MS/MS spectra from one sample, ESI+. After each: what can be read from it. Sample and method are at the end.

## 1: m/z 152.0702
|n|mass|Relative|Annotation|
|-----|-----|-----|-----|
|1|70.0646|3||
|2|92.0490|11|C6H6N+ (loss of C2H4O2)|
|3|93.0331|9|C6H5O+ (loss of C2H5NO)|
|4|110.0597|100|C6H8NO+ (loss of C2H2O)|
|5|111.0629|8||
|6|152.0707|11|C8H10NO2+ (precursor)|
Which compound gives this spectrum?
Ion C8H10NO2+, likely [M+H]+ of C8H9NO2; structure open. Estimated probability 0.97. RT 1.8 min.
Structure candidates for C8H9NO2 [M+H]+, most likely first: Acetaminophen, CC(=O)Nc1ccc(O)cc1 43%; 2-Acetamidophenol, CC(=O)Nc1ccccc1O 18%; not listed 39%

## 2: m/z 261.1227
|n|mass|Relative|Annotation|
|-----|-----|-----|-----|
|1|70.0646|18|C4H8N+ pyrrolinium (proline/pyrrolidine immonium)|
|2|91.0540|5|C7H7+ benzyl/tropylium|
|3|96.0442|2||
|4|98.0598|7|C5H8NO+ (loss of C9H9NO2)|
|5|107.0488|51|C7H7O+ hydroxybenzyl|
|6|108.0523|4||
|7|113.0708|8|C5H9N2O+ (loss of C9H8O2)|
|8|119.0490|5|C8H7O+ (loss of C6H10N2O2)|
|9|136.0755|39|C8H10NO+ tyrosine immonium|
|10|137.0782|4||
|11|147.0437|3|C9H7O2+ (loss of C5H10N2O)|
|12|153.0659|2|C7H9N2O2+ (*C1N=C(O)C2CCCN2C1=O)|
|13|154.0735|16|C7H10N2O2+•|
|14|155.0810|11|C7H11N2O2+ (*C1N=C(O)C2CCCN2C1=O)|
|15|188.1070|2|C12H14NO+ (loss of C2H3NO2)|
|16|233.1286|4|C13H17N2O2+ (loss of CO)|
|17|261.1233|100|C14H17N2O3+ (precursor)|
Identity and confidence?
Neutral formula C14H16N2O3 ([M+H]+); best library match cyclo(tyrosyl-prolyl), SMILES O=C1C(Cc2ccc(O)cc2)N=C(O)C2CCCN12. Regioisomers cannot be ruled out by MS2. (Organic acids and derivatives > Carboxylic acids and derivatives). RT 1.8 min.

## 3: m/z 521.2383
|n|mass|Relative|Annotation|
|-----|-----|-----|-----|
|1|70.0645|7|C4H8N+|
|2|107.0488|5|C7H7O+|
|3|136.0754|14|C8H10NO+|
|4|155.0813|5|C7H11N2O2+|
|5|261.1233|100|C14H17N2O3+|
|6|262.1266|15||
What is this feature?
Composition C28H33N4O6+; not identified further. Likely class: Carboxylic acids and derivatives. Estimated probability 1.00. RT 1.9 min.

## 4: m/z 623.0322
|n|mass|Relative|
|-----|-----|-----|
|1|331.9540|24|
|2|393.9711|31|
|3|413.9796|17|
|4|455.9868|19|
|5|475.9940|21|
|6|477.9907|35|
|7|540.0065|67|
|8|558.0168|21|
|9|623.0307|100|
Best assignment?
Not annotated. RT 2.7 min.

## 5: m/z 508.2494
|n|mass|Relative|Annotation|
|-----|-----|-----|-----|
|1|86.0958|17|C5H12N+|
|2|110.0708|100|C5H8N3+|
|3|111.0740|5||
|4|209.1031|4|C9H13N4O2+|
|5|227.1138|13|C9H15N4O3+|
|6|508.2514|66|C22H34N7O7+ (precursor)|
What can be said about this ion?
Composition C22H34N7O7+; not identified further. Likely class: Polypeptides. Estimated probability 0.96. RT 2.8 min.

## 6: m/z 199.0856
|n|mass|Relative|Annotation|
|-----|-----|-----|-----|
|1|127.0538|3||
|2|153.0564|3||
|3|154.0649|47|C11H8N+ (loss of CH3NO)|
|4|155.0669|6||
|5|180.0685|3||
|6|181.0755|100|C12H9N2+ (loss of H2O)|
|7|182.0792|13||
|8|197.1281|11||
|9|199.0866|78|C12H11N2O+ (precursor)|
Which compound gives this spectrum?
Ion C12H11N2O+, likely [M+H]+ of C12H10N2O; structure open. Estimated probability 1.00. RT 3.6 min.
Structure candidates for C12H10N2O [M+H]+, most likely first: OCc1nccc2c1[nH]c1ccccc12 17%; 9H-pyrido[3,4-b]indol-3-ylmethanol, OCc1cc2c(cn1)[nH]c1ccccc12 6%; not listed 77%

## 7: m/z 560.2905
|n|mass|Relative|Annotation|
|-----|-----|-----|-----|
|1|70.0642|18|C4H8N+|
|2|86.0958|9|C5H12N+|
|3|203.1024|29|C8H15N2O4+|
|4|217.1179|100|C9H17N2O4+|
|5|218.1216|10||
|6|231.0969|19|C9H15N2O5+|
|7|330.2029|5||
|8|344.1808|7|C15H26N3O6+|
|9|560.2921|16|C24H42N5O10+ (precursor)|
Annotation?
Ion C24H42N5O10+, likely [M+H]+ of C24H41N5O10; structure open. Likely class: Polypeptides. Estimated probability 0.98. RT 3.6 min.
Structure candidates for C24H41N5O10 [M+H]+, most likely first: CCC(C)C(NC(=O)C(CCC(=O)O)NC(=O)C(N)C(C)O)C(=O)N1CCCC1C(=O)NC(C(=O)O)C(C)O (in silico) 12%; CC(C)CC(NC(=O)C(CCC(=O)O)NC(=O)C(N)C(C)O)C(=O)N1CCCC1C(=O)NC(C(=O)O)C(C)O (in silico) 7%; not listed 81%

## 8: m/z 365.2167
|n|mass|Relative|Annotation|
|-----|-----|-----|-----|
|1|86.0960|5|C5H12N+|
|2|98.0963|3||
|3|99.0543|4||
|4|110.0711|4||
|5|127.1227|17|C7H15N2+|
|6|155.1178|54|C8H15N2O+|
|7|156.1208|5||
|8|183.1126|100|C9H15N2O2+ (loss of C9H14N2O2)|
|9|184.1162|12||
What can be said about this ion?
Composition C18H29N4O4+; not identified further. Likely class: Carboxylic acids and derivatives. Estimated probability 0.96. RT 3.4 min.

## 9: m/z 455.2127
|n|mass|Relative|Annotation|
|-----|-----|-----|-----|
|1|70.0643|37|C4H8N+|
|2|84.0437|14|C4H6NO+|
|3|102.0545|5|C4H8NO2+|
|4|167.0810|6|C8H11N2O2+|
|5|169.1329|5|C9H17N2O+|
|6|181.0963|13|C9H13N2O2+|
|7|195.0761|4|C9H11N2O3+|
|8|211.1446|3||
|9|215.1386|100|C10H19N2O3+|
|10|216.1426|9||
|11|229.1012|5||
|12|455.2126|7|C20H31N4O8+ (precursor)|
What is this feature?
Composition C20H31N4O8+; not identified further. Estimated probability 0.96. RT 2.9 min.

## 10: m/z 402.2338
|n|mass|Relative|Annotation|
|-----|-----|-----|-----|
|1|70.0650|6|C4H8N+|
|2|72.0801|70|C4H10N+|
|3|86.0959|100|C5H12N+|
|4|87.0546|15|C3H7N2O+|
|5|87.0990|7||
|6|116.0333|5|C4H6NO3+|
|7|129.1018|53|C6H13N2O+|
|8|130.1047|4||
|9|133.0605|74|C4H9N2O3+|
|10|141.1022|6|C7H13N2O+|
|11|143.1175|14|C7H15N2O+|
|12|157.0966|6|C7H13N2O2+|
|13|169.0966|6|C8H13N2O2+|
|14|171.1131|19|C8H15N2O2+|
|15|174.0525|5||
|16|197.1288|11|C10H17N2O2+|
|17|232.0614|5||
|18|232.1297|10||
|19|251.0822|5||
|20|270.1812|11|C13H24N3O3+ (loss of C4H8N2O3)|
|21|289.1523|5||
|22|402.2345|18|C17H32N5O6+ (precursor)|
Annotation?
Ion C17H32N5O6+, likely [M+H]+ of C17H31N5O6; structure open. Likely class: Polypeptides. Estimated probability 0.96. RT 1.2 min.
Structure candidates for C17H31N5O6 [M+H]+, most likely first: CCC(C)C(N)C(=O)NCC(=O)NC(C(=O)NC(CC(N)=O)C(=O)O)C(C)C (in silico) 10%; CC(C)CC(N)C(=O)NCC(=O)NC(C(=O)NC(CC(N)=O)C(=O)O)C(C)C (in silico) 6%; not listed 84%

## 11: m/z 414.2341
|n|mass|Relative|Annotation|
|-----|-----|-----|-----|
|1|70.0647|32|C4H8N+|
|2|86.0963|12|C5H12N+|
|3|110.0598|9|C6H8NO+|
|4|130.0499|13|C5H8NO3+|
|5|136.0760|10|C8H10NO+|
|6|143.1180|5|C7H15N2O+|
|7|147.0759|26|C5H11N2O3+|
|8|152.0707|11|C8H10NO2+|
|9|219.1116|30|C12H15N2O2+ (loss of C6H17N3O4)|
|10|227.1028|6|C10H15N2O4+ (loss of C8H17N3O2)|
|11|244.1291|100|C10H18N3O4+ (loss of C8H14N2O2)|
|12|245.1327|10||
|13|261.1237|33||
|14|262.1260|8||
Which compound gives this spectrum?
Ion C18H32N5O6+, likely [M+H]+ of C18H31N5O6; structure open. Likely class: Polypeptides. Estimated probability 0.94. RT 1.4 min.
Structure candidates for C18H31N5O6 [M+H]+, most likely first: CC(C)CC(NC(=O)CN)C(=O)N1CCCC1C(=O)NC(CCC(N)=O)C(=O)O (in silico) 6%; CCC(C)C(NC(=O)CN)C(=O)N1CCCC1C(=O)NC(CCC(N)=O)C(=O)O (in silico) 5%; not listed 89%

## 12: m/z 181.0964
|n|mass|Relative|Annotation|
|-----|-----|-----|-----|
|1|70.0644|18|C4H8N+ (loss of C5H5NO2)|
|2|84.0437|7|C4H6NO+ (loss of C5H7NO)|
|3|84.0807|1||
|4|86.0955|4||
|5|97.0756|1||
|6|98.0599|4|C5H8NO+ (loss of C4H5NO)|
|7|98.0967|2|C6H12N+ (loss of C3HNO2)|
|8|99.0545|3|C4H7N2O+ (loss of C5H6O)|
|9|112.0625|4||
|10|115.0534|4||
|11|125.0707|39|C6H9N2O+ (loss of C3H4O)|
|12|126.0739|3||
|13|127.1223|10||
|14|153.1018|5|C8H13N2O+ (loss of CO)|
|15|155.1176|26||
|16|181.0967|100|C9H13N2O2+ (precursor)|
Best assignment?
Composition C9H13N2O2+; not identified further. Estimated probability 0.99. RT 2.7 min.

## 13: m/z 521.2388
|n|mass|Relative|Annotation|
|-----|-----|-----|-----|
|1|70.0646|9|C4H8N+|
|2|107.0494|4|C7H7O+|
|3|136.0756|16|C8H10NO+|
|4|155.0816|5|C7H11N2O2+|
|5|233.1284|4||
|6|259.1161|3||
|7|261.1238|100|C14H17N2O3+|
|8|262.1267|15||
Identity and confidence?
Composition C28H33N4O6+; not identified further. Likely class: Carboxylic acids and derivatives. Estimated probability 1.00. RT 1.1 min.

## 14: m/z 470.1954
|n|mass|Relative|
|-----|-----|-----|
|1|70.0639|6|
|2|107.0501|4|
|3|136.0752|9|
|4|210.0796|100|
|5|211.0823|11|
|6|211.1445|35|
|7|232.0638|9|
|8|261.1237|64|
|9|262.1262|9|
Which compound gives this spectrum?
No confident match or formula. RT 1.9 min.

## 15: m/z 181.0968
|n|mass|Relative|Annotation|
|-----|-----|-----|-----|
|1|70.0644|9|C4H8N+ (loss of C5H5NO2)|
|2|84.0437|7|C4H6NO+ (loss of C5H7NO)|
|3|91.0538|4|C7H7+ (loss of C2H6N2O2)|
|4|98.0595|4|C5H8NO+ (loss of C4H5NO)|
|5|99.0551|4|C4H7N2O+ (loss of C5H6O)|
|6|103.0536|4|C8H7+ (loss of CH6N2O2)|
|7|115.0544|4||
|8|121.0649|21|C8H9O+ (loss of CH4N2O)|
|9|125.0705|39|C6H9N2O+ (loss of C3H4O)|
|10|127.1232|12||
|11|153.1032|5||
|12|155.1179|35||
|13|181.0968|100|C9H13N2O2+ (precursor)|
Annotation?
Composition C9H13N2O2+; not identified further. Estimated probability 0.94. RT 2.0 min.

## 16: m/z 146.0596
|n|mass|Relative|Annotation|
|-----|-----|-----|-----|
|1|77.0375|5|C6H5+ (loss of C3H3NO)|
|2|91.0537|14|C7H7+ (loss of C2HNO)|
|3|118.0643|8|C8H8N+ (loss of CO)|
|4|146.0600|100|C9H8NO+ (precursor)|
What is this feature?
Composition C9H8NO+; not identified further. Estimated probability 0.91. RT 1.4 min.

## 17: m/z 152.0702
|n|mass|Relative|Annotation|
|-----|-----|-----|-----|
|1|92.0489|12|C6H6N+ (loss of C2H4O2)|
|2|93.0334|6|C6H5O+ (loss of C2H5NO)|
|3|110.0598|100|C6H8NO+ (loss of C2H2O)|
|4|111.0633|7||
|5|152.0707|10|C8H10NO2+ (precursor)|
What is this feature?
Composition C8H10NO2+; not identified further. Estimated probability 1.00. RT 1.3 min.

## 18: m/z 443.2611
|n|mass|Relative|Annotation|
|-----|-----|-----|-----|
|1|86.0958|4|C5H12N+|
|2|232.0615|18||
|3|233.1258|100|C11H18N2NaO2+|
|4|234.1294|10||
|5|251.1363|12|C11H20N2NaO3+ (loss of C11H16N2O)|
Identity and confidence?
Composition C22H36N4NaO4+; not identified further. Estimated probability 0.97. RT 3.2 min.

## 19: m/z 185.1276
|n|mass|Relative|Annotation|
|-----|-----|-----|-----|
|1|70.0648|4|C4H8N+ (loss of C5H9NO2)|
|2|72.0437|17|C3H6NO+ (loss of C6H11NO)|
|3|84.0805|3|C5H10N+ (loss of C4H7NO2)|
|4|86.0959|57|C5H12N+ (loss of C4H5NO2)|
|5|98.0963|6|C6H12N+ (loss of C3H5NO2)|
|6|99.0552|9|C4H7N2O+ (loss of C5H10O)|
|7|105.0337|4||
|8|112.0633|10||
|9|112.1116|17|C7H14N+ (loss of C2H3NO2)|
|10|114.0913|17|C6H12NO+ (loss of C3H5NO)|
|11|115.0541|10||
|12|127.1229|28|C7H15N2+ (loss of C2H2O2)|
|13|137.0709|6|C7H9N2O+ (loss of C2H8O)|
|14|140.1071|31|C8H14NO+ (loss of CH3NO)|
|15|155.1177|71|C8H15N2O+ (loss of CH2O)|
|16|156.1205|6||
|17|157.1336|12|C8H17N2O+ (loss of CO)|
|18|183.0915|38||
|19|183.1123|20||
|20|183.1497|5||
|21|185.1282|100|C9H17N2O2+ (precursor)|
Which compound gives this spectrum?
Ion C9H17N2O2+, likely [M+H]+ of C9H16N2O2; structure open. Likely class: Carboxylic acids and derivatives. Estimated probability 0.93. RT 2.7 min.
Structure candidates for C9H16N2O2 [M+H]+, most likely first: 3-methyl-6-(2-methylpropyl)piperazine-2,5-dione, CC(C)CC1NC(=O)C(C)NC1=O 26%; 3-[(2S)-Butan-2-yl]-6-methylpiperazine-2,5-dione, CCC(C)C1NC(=O)C(C)NC1=O 9%; not listed 65%

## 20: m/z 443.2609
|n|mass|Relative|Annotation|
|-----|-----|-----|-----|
|1|232.0616|8||
|2|233.1259|100|C11H18N2NaO2+|
|3|234.1293|10||
|4|251.1363|10|C11H20N2NaO3+ (loss of C11H16N2O)|
Best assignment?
Composition C22H36N4NaO4+; not identified further. Estimated probability 0.97. RT 3.6 min.

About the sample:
Organism: Burkholderia
Acquired on: impact
Run details: time: 48 h; strain: Burkholderia cenocepacia J2315; treatment: untreated control; medium: LB; extract: ethyl acetate
Study: Burkholderia trimethoprim LB
Keywords: Burkholderia, Trimethoprim
